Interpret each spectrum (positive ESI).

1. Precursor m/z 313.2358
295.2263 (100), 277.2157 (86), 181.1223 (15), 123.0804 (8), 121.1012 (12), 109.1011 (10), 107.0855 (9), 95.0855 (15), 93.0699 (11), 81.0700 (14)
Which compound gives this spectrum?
Ion C18H33O4+, likely [M+H]+ of C18H32O4; structure open. tR 661 s.
Annotated peaks: 295.2263 C18H31O3+ | 277.2157 C18H29O2+ | 181.1223 C11H17O2+ | 123.0804 C8H11O+ | 121.1012 C9H13+ | 109.1011 C8H13+ | 107.0855 C8H11+ | 95.0855 C7H11+ | 93.0699 C7H9+ | 81.0700 C6H9+

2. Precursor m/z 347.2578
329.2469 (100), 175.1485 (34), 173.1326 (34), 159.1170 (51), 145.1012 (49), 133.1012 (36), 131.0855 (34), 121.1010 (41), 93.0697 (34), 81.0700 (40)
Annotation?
Ion formula C22H35O3+; adduct and structure open. tR 661 s.
Annotated peaks: 329.2469 C22H33O2+ | 175.1485 C13H19+ | 173.1326 C13H17+ | 159.1170 C12H15+ | 145.1012 C11H13+ | 133.1012 C10H13+ | 131.0855 C10H11+ | 121.1010 C9H13+ | 93.0697 C7H9+ | 81.0700 C6H9+

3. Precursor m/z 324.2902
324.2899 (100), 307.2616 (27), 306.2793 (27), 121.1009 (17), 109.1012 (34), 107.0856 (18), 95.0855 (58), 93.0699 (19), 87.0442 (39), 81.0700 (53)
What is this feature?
Ion formula C20H38NO2+; adduct and structure open. tR 663 s.
Annotated peaks: 324.2899 C20H38NO2+ precursor | 307.2616 C20H35O2+ | 306.2793 C20H36NO+ | 121.1009 C9H13+ | 109.1012 C8H13+ | 107.0856 C8H11+ | 95.0855 C7H11+ | 93.0699 C7H9+ | 87.0442 C4H7O2+ | 81.0700 C6H9+

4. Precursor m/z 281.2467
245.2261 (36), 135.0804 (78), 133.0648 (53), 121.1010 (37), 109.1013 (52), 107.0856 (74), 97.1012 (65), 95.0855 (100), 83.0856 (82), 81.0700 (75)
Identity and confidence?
Ion formula C18H33O2+; adduct and structure open. tR 665 s.
Annotated peaks: 245.2261 C18H29+ | 135.0804 C9H11O+ | 121.1010 C9H13+ | 109.1013 C8H13+ | 107.0856 C8H11+ | 97.1012 C7H13+ | 95.0855 C7H11+ | 83.0856 C6H11+ | 81.0700 C6H9+

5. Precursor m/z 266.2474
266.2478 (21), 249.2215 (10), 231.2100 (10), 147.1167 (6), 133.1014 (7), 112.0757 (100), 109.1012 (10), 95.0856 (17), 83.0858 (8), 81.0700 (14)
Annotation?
Ion formula C17H32NO+; adduct and structure open. tR 667 s.
Annotated peaks: 266.2478 C17H32NO+ precursor | 249.2215 C17H29O+ | 231.2100 C17H27+ | 133.1014 C10H13+ | 112.0757 C6H10NO+ | 109.1012 C8H13+ | 95.0856 C7H11+ | 83.0858 C6H11+ | 81.0700 C6H9+

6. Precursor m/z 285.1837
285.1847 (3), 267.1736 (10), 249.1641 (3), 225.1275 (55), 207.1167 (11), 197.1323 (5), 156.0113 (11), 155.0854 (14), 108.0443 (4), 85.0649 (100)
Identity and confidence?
Ion formula C19H25O2+; adduct and structure open. tR 669 s.
Annotated peaks: 285.1847 C19H25O2+ precursor | 267.1736 C19H23O+ | 225.1275 C16H17O+ | 207.1167 C16H15+ | 197.1323 C15H17+ | 155.0854 C12H11+ | 85.0649 C5H9O+

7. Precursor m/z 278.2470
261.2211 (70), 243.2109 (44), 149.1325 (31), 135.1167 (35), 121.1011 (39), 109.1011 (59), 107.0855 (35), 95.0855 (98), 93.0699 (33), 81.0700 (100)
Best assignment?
Ion formula C18H32NO+; adduct and structure open. tR 671 s.
Annotated peaks: 261.2211 C18H29O+ | 243.2109 C18H27+ | 149.1325 C11H17+ | 135.1167 C10H15+ | 121.1011 C9H13+ | 109.1011 C8H13+ | 107.0855 C8H11+ | 95.0855 C7H11+ | 93.0699 C7H9+ | 81.0700 C6H9+

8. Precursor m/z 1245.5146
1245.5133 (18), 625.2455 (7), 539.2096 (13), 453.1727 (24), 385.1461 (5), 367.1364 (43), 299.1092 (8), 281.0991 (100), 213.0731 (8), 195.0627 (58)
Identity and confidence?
Ion C56H86NaO29+, likely [M+Na]+ of C56H86O29; structure open. tR 671 s.
Ranked candidates for C56H86O29 [M+Na]+: 0.22 CC(O)CC(=O)OC(C)CC(=O)OC(C)CC(=O)OC(C)CC(=O)OC(C)CC(=O)OC(C)CC(=O)OC(C)CC(=O)OC(C)CC(=O)OC(C)CC(=O)OC(C)CC(=O)OC(C)CC(=O)OC(C)CC(=O)OC(C)CC(=O)OC(C)CC(=O)O (in silico) | 0.78 other
Annotated peaks: 1245.5133 C56H86NaO29+ precursor | 453.1727 C20H30NaO10+ | 385.1461 C16H26NaO9+ | 367.1364 C16H24NaO8+ | 299.1092 C12H20NaO7+ | 281.0991 C12H18NaO6+ | 213.0731 C8H14NaO5+ | 195.0627 C8H12NaO4+

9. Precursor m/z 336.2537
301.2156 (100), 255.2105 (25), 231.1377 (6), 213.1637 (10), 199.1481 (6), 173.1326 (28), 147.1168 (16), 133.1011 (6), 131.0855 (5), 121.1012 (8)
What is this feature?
Ion C20H34NO3+, likely [M+NH4]+ of C20H30O3; structure open. Likely class: Prenol lipids. tR 672 s.
Annotated peaks: 301.2156 C20H29O2+ | 255.2105 C19H27+ | 173.1326 C13H17+ | 147.1168 C11H15+ | 133.1011 C10H13+ | 131.0855 C10H11+ | 121.1012 C9H13+

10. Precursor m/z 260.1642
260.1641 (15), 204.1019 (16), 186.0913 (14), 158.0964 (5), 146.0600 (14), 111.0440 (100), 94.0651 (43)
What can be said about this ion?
Ion C16H22NO2+, likely [M+H]+ of C16H21NO2; structure open. tR 673 s.
Annotated peaks: 260.1641 C16H22NO2+ precursor | 204.1019 C12H14NO2+ | 186.0913 C12H12NO+ | 158.0964 C11H12N+ | 146.0600 C9H8NO+ | 111.0440 C6H7O2+ | 94.0651 C6H8N+

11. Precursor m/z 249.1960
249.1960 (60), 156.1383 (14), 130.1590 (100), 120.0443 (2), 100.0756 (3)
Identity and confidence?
Ion C15H25N2O+, likely [M+H]+ of C15H24N2O; structure open. tR 674 s.
Ranked candidates for C15H24N2O [M+H]+: 0.46 1,1-dibutyl-3-phenylurea, CCCCN(CCCC)C(=O)Nc1ccccc1 | 0.11 CC(C)CN(CC(C)C)C(=O)Nc1ccccc1 | 0.43 other
Annotated peaks: 249.1960 C15H25N2O+ precursor | 156.1383 C9H18NO+ | 130.1590 C8H20N+

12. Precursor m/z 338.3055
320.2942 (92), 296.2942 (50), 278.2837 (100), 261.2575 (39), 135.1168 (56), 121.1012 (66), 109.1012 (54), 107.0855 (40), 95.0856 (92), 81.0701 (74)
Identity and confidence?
Ion formula C21H40NO2+; adduct and structure open. tR 674 s.
Annotated peaks: 320.2942 C21H38NO+ | 296.2942 C19H38NO+ | 278.2837 C19H36N+ | 261.2575 C19H33+ | 135.1168 C10H15+ | 121.1012 C9H13+ | 109.1012 C8H13+ | 107.0855 C8H11+ | 95.0856 C7H11+ | 81.0701 C6H9+

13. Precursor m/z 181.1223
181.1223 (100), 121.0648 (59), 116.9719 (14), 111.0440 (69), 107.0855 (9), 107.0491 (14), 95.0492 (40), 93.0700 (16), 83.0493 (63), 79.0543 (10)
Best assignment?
Ion C11H17O2+, likely [M+H]+ of C11H16O2; structure open. tR 674 s.
Annotated peaks: 181.1223 C11H17O2+ precursor | 121.0648 C8H9O+ | 111.0440 C6H7O2+ | 107.0855 C8H11+ | 107.0491 C7H7O+ | 95.0492 C6H7O+ | 93.0700 C7H9+ | 83.0493 C5H7O+ | 79.0543 C6H7+

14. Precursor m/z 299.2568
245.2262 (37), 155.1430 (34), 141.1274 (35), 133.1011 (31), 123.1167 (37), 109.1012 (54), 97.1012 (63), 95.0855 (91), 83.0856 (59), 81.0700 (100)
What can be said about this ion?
Ion formula C18H35O3+; adduct and structure open. tR 675 s.
Annotated peaks: 245.2262 C18H29+ | 155.1430 C10H19O+ | 141.1274 C9H17O+ | 133.1011 C10H13+ | 123.1167 C9H15+ | 109.1012 C8H13+ | 97.1012 C7H13+ | 95.0855 C7H11+ | 83.0856 C6H11+ | 81.0700 C6H9+

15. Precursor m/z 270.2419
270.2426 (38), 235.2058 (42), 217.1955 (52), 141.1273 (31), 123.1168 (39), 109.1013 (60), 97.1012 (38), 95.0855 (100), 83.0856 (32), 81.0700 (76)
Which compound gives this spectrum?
Ion formula C16H32NO2+; adduct and structure open. tR 678 s.
Annotated peaks: 270.2426 C16H32NO2+ precursor | 235.2058 C16H27O+ | 217.1955 C16H25+ | 141.1273 C9H17O+ | 123.1168 C9H15+ | 109.1013 C8H13+ | 97.1012 C7H13+ | 95.0855 C7H11+ | 83.0856 C6H11+ | 81.0700 C6H9+

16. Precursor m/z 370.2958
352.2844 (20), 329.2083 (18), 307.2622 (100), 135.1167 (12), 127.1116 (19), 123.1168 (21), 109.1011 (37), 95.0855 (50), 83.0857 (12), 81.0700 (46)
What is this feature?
Best ion formula, uncertain: C21H40NO4+. tR 678 s.
Annotated peaks: 352.2844 C21H38NO3+ | 307.2622 C20H35O2+ | 135.1167 C10H15+ | 127.1116 C8H15O+ | 123.1168 C9H15+ | 109.1011 C8H13+ | 95.0855 C7H11+ | 83.0857 C6H11+ | 81.0700 C6H9+

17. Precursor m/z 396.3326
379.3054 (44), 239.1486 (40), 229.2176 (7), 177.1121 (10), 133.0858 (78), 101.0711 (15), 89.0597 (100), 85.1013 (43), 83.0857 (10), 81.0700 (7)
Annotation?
Ion C20H46NO6+, likely [M+NH4]+ of C20H42O6; structure open. Likely class: Organooxygen compounds. tR 679 s.
Ranked candidates for C20H42O6 [M+NH4]+: 0.52 2-[2-[2-[2-(2-decoxyethoxy)ethoxy]ethoxy]ethoxy]ethanol, CCCCCCCCCCOCCOCCOCCOCCOCCO | 0.06 CCCCC(C)CCCCOCCOCCOCCOCCOCCO | 0.05 CCCCCCC(C)CCOCCOCCOCCOCCOCCO | 0.04 CC(C)CCCCCCCOCCOCCOCCOCCOCCO | 0.04 CCCCCC(C)CCCOCCOCCOCCOCCOCCO | 0.29 other
Annotated peaks: 379.3054 C20H43O6+ | 239.1486 C10H23O6+ | 177.1121 C8H17O4+ | 133.0858 C6H13O3+ | 89.0597 C4H9O2+ | 85.1013 C6H13+ | 83.0857 C6H11+ | 81.0700 C6H9+

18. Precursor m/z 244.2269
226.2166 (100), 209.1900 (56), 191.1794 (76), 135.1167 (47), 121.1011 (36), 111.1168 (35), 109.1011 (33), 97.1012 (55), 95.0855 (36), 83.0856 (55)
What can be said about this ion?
Ion formula C14H30NO2+; adduct and structure open. tR 679 s.
Annotated peaks: 226.2166 C14H28NO+ | 209.1900 C14H25O+ | 191.1794 C14H23+ | 121.1011 C9H13+ | 111.1168 C8H15+ | 109.1011 C8H13+ | 97.1012 C7H13+ | 95.0855 C7H11+ | 83.0856 C6H11+

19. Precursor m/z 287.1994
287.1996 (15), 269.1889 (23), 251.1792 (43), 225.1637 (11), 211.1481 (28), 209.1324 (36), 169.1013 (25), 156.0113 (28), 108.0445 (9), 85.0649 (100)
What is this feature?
Ion formula C19H27O2+; adduct and structure open. tR 681 s.
Annotated peaks: 287.1996 C19H27O2+ precursor | 269.1889 C19H25O+ | 251.1792 C19H23+ | 225.1637 C17H21+ | 211.1481 C16H19+ | 209.1324 C16H17+ | 169.1013 C13H13+ | 85.0649 C5H9O+

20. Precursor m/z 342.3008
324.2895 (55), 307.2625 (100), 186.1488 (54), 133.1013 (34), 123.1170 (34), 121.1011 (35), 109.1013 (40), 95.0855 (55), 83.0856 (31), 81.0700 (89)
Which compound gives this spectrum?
Ion formula C20H40NO3+; adduct and structure open. tR 682 s.
Annotated peaks: 324.2895 C20H38NO2+ | 307.2625 C20H35O2+ | 186.1488 C10H20NO2+ | 133.1013 C10H13+ | 123.1170 C9H15+ | 121.1011 C9H13+ | 109.1013 C8H13+ | 95.0855 C7H11+ | 83.0856 C6H11+ | 81.0700 C6H9+
